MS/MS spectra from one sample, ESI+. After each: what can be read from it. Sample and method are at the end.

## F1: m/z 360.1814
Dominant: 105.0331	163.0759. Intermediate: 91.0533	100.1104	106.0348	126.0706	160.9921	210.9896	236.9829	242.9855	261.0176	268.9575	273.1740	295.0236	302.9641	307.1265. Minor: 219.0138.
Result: Main product ions: 163.0759 C10H11O2+, 105.0331 C7H5O+. The ion is C20H26NO5+. It comes off at 1.3 min.

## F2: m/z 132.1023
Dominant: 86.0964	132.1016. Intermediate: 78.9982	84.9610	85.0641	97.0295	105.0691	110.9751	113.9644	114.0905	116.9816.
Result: Likely formula C6H13NO2 ([M+H]+, ion C6H14NO2+). Likely class: Carboxylic acids and derivatives. It comes off at 2.4 min.
Ranked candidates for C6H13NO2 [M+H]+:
- Leucine, CC(C)CC(N)C(=O)O: 0.47
- Isoleucine, CCC(C)C(N)C(=O)O: 0.07
- something else: 0.46

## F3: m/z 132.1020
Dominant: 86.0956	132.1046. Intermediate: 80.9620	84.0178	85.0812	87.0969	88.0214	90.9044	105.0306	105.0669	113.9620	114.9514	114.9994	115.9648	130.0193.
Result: Likely formula C6H13NO2 ([M+H]+, ion C6H14NO2+). Likely class: Carboxylic acids and derivatives. It comes off at 3.0 min.
Ranked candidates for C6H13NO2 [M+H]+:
- Leucine, CC(C)CC(N)C(=O)O: 0.15
- Isoleucine, CCC(C)C(N)C(=O)O: 0.05
- something else: 0.80

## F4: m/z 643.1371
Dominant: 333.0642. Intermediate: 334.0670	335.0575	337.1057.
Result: The ion is C24H28N8NaO8S2+. It comes off at 3.2 min.

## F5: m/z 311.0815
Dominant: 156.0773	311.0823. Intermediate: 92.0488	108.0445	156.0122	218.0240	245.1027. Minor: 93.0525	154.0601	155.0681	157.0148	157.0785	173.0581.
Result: Level 2: Sulfadimethoxine | C12H14N4O4S | [M+H]+ | COc1cc(NS(=O)(=O)c2ccc(N)cc2)nc(OC)n1 The isomer Sulfadoxine (COc1ncnc(NS(=O)(=O)c2ccc(N)cc2)c1OC) fits about as well. Belongs to Benzenoids > Benzene and substituted derivatives. It comes off at 3.2 min.

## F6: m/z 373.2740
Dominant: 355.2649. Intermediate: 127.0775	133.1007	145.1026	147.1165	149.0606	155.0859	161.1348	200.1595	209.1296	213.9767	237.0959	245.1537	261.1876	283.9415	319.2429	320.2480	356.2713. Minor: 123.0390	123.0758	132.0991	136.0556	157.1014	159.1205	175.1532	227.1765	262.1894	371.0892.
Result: Fragments: 355.2649 C24H35O2+, 145.1026 C11H13+. The ion is C24H37O3+. Likely class: Steroids and steroid derivatives. It comes off at 4.0 min.

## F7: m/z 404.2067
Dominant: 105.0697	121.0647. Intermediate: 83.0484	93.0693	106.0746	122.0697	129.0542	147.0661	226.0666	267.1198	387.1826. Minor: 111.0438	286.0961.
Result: Likely formula C22H26O6 ([M+NH4]+, ion C22H30NO6+). It comes off at 4.1 min.
Ranked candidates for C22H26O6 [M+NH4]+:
- Cc1ccc(C2OC3COC(c4ccc(C)cc4)OC3C(C(O)CO)O2)cc1: 0.47
- Cc1ccc(C2OCC(C(O)C(O)C3COC(c4ccc(C)cc4)O3)O2)cc1: 0.09
- Cc1ccccc1C1OC2COC(c3ccccc3C)OC2C(C(O)CO)O1: 0.04
- Cc1ccc(C2OCC(C3OC(c4ccc(C)cc4)OC3C(O)CO)O2)cc1: 0.03
- something else: 0.37

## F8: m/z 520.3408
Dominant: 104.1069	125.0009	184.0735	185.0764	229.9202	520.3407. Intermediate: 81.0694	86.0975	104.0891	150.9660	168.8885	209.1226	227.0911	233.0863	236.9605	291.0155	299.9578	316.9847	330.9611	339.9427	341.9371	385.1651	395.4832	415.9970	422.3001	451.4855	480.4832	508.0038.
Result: Level 3: LPC 18:2 | C26H50NO7P | [M+H]+. Double-bond position and branching are not determined. It comes off at 5.0 min.

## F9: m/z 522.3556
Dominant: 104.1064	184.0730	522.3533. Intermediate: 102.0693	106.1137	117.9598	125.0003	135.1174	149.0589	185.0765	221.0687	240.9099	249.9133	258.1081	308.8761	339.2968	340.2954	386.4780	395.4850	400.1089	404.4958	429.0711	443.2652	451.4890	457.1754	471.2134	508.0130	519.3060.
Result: LPC 18:1, C26H52NO7P, [M+H]+; lysophosphatidylcholine by its class-specific fragments. It comes off at 5.4 min.

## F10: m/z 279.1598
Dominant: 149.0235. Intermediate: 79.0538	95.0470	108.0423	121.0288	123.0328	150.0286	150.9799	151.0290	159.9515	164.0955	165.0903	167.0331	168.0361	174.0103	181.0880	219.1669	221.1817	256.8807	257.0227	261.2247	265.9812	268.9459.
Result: Likely formula C16H22O4 ([M+H]+, ion C16H23O4+). Likely class: Benzene and substituted derivatives. It comes off at 5.7 min.
Ranked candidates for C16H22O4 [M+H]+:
- Octyl hydrogen phthalate, CCCCCCCCOC(=O)c1ccccc1C(=O)O: 0.07
- Diisobutyl phthalate, CC(C)COC(=O)c1ccccc1C(=O)OCC(C)C: 0.05
- something else: 0.88

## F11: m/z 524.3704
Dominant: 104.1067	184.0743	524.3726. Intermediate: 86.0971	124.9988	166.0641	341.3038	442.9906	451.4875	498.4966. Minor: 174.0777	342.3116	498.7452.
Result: Peaks explained: 184.0743 C5H15NO4P+, 104.1067 C5H14NO+, 86.0971 C5H12N+. Lipid: LPC 18:0 (C26H54NO7P, [M+H]+). It comes off at 5.9 min.

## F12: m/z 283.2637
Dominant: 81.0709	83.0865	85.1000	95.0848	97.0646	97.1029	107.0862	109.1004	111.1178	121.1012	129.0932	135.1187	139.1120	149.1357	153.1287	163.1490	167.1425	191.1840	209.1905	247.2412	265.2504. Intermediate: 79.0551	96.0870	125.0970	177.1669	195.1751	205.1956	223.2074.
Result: The ion is C18H35O2+. It comes off at 5.9 min.

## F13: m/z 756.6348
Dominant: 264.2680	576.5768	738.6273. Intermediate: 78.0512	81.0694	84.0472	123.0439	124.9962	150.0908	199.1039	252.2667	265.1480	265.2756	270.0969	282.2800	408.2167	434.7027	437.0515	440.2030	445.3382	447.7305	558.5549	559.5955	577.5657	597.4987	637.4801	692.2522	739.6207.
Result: Lipid: HexCer 18:1;O2/20:0 (C44H85NO8, [M+H]+). It comes off at 7.4 min.

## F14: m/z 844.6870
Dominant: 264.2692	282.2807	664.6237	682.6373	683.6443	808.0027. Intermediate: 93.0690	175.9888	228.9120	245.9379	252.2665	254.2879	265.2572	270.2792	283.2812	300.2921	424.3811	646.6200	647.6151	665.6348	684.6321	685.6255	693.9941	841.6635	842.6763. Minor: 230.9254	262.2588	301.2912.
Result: The ion is C48H94NO10+. It comes off at 8.1 min.

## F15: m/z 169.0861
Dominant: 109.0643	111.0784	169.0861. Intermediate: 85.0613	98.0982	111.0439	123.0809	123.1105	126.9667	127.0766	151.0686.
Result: The ion is C9H13O3+. It comes off at 8.8 min.

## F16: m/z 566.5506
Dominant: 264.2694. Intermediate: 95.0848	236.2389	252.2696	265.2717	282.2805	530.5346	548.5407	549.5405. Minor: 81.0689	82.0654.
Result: Fragment formulas: 282.2805 C18H36NO+, 264.2694 C18H34N+. ceramide; Cer 18:1;O2/18:0; C36H71NO3; [M+H]+. Double-bond positions are not determined. It comes off at 9.1 min.

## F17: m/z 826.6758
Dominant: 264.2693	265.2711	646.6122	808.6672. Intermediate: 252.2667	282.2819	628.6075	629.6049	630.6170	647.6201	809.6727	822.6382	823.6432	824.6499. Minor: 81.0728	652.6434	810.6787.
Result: [M+H]+ of HexCer 42:2;O3, C48H91NO9. It comes off at 9.1 min.

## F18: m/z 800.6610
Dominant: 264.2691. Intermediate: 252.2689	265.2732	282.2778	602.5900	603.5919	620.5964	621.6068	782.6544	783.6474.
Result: Likely formula C46H89NO9 ([M+H]+, ion C46H90NO9+). It comes off at 9.1 min.

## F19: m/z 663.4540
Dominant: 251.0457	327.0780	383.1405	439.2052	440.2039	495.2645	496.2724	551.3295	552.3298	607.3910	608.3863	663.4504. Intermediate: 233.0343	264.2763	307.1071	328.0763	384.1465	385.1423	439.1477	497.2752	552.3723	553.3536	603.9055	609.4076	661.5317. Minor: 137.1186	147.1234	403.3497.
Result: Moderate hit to Tris(2,4-di-tert-butylphenyl)phosphate, CC(C)(C)c1ccc(OP(=O)(Oc2ccc(C(C)(C)C)cc2C(C)(C)C)Oc2ccc(C(C)(C)C)cc2C(C)(C)C)c(C(C)(C)C)c1; C42H63O4P as [M+H]+. The formula is firmer than the structure. Compound class: Organic phosphoric acids and derivatives. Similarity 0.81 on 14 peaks. It comes off at 9.1 min.

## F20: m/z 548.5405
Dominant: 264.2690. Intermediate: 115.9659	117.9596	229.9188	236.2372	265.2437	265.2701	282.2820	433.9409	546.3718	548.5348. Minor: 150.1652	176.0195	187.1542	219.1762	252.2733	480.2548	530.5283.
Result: The ion is C36H70NO2+. Likely class: Sphingolipids. It comes off at 9.1 min.

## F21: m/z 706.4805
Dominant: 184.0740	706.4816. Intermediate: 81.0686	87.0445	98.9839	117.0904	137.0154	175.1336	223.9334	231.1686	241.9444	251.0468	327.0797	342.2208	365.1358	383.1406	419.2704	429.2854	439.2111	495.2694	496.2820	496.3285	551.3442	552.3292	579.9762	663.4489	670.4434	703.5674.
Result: Level 3: PC O-32:7 | C40H68NO7P | [M+H]+. Sum composition; the individual chains are not resolved. It comes off at 9.2 min.

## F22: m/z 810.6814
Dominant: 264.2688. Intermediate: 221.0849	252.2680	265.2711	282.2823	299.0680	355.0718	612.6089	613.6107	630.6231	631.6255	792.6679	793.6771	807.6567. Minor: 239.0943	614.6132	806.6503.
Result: [M+H]+ of HexCer 18:1;O2/24:1, C48H91NO8 (rule-based lipid annotation). It comes off at 9.5 min.

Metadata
MS platform: maXis
Sample metadata: run type: blank
Project: CMI - UVA Fecal Metabolomics 10.11.2018
